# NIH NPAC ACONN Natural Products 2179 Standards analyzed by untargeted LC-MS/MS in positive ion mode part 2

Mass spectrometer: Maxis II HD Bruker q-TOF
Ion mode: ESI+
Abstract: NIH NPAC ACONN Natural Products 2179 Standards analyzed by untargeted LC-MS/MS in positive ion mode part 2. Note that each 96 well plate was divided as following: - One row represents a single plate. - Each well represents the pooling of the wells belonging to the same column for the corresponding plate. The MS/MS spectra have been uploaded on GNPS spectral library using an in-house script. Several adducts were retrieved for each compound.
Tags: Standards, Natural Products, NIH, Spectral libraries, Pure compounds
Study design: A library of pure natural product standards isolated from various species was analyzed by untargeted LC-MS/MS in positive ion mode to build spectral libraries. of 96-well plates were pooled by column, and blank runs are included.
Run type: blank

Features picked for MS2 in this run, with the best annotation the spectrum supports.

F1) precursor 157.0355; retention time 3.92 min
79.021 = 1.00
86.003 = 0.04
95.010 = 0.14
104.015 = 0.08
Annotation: The ion is C4H13O2S2+. (p = 0.97)

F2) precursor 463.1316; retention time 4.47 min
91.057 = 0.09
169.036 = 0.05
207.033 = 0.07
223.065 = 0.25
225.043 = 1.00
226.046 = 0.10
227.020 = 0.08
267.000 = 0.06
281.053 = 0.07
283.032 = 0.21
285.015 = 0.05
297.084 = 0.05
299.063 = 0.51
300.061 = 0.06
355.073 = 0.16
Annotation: The ion is C23H22F3N2O3S+. (p = 0.92)

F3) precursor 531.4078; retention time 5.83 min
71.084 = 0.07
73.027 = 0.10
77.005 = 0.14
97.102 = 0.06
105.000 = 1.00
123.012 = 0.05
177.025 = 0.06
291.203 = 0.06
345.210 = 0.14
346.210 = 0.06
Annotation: Likely formula C30H58O5S ([M+H]+, ion C30H59O5S+). Likely class: Carboxylic acids and derivatives. (p = 0.96).
Ranked candidates for C30H58O5S [M+H]+: 44% Didodecyl 3,3'-sulphinylbispropionate, CCCCCCCCCCCCOC(=O)CC[S+]([O-])CCC(=O)OCCCCCCCCCCCC; 4% CCCCCCCCCCCCOC(=O)CCSCCC(=O)OCCCCCCC(O)CCCCC; 3% CCCCCCCCCCCCOC(=O)CCSCC(O)C(=O)OCCCCCCCCCCCC; 3% CCCCCCCCCCCCOC(=O)CCSCCC(=O)OCCCCCCCCCCCCO (in silico); 46% not listed

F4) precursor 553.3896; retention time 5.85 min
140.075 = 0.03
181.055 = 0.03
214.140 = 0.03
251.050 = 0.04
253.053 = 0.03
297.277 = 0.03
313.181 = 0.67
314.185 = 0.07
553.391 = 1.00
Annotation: Likely formula C30H58O5S ([M+Na]+, ion C30H58NaO5S+). Likely class: Carboxylic acids and derivatives. Another ion of the same compound would help confirm this. (p = 0.93)

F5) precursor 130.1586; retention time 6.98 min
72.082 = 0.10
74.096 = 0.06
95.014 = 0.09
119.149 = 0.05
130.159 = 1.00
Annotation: The ion is C8H20N+. Likely class: Organonitrogen compounds. (p = 0.99)

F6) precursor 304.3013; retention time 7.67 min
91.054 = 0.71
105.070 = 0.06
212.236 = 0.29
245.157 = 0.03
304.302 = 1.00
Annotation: Benzododecinium, CCCCCCCCCCCC[N+](C)(C)Cc1ccccc1 or a close isomer (C21H38N, [M]+). Likely class: Benzene and substituted derivatives. (p = 0.96).
Ranked candidates for C21H38N [M]+: 48% Benzododecinium, CCCCCCCCCCCC[N+](C)(C)Cc1ccccc1; 52% not listed

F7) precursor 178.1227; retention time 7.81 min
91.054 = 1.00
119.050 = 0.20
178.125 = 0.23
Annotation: The ion is C11H16NO+. (p = 0.99).
Ranked candidates for C11H16NO [M]+: 21% (2-formylphenyl)methyl-trimethylazanium, C[N+](C)(C)Cc1ccccc1C=O; 21% (4-formylphenyl)methyl-trimethylazanium, C[N+](C)(C)Cc1ccc(C=O)cc1; 5% trimethyl-(2-oxo-1-phenylethyl)azanium, C[N+](C)(C)C(C=O)c1ccccc1; 5% trimethyl(phenacyl)azanium, C[N+](C)(C)CC(=O)c1ccccc1; 48% not listed
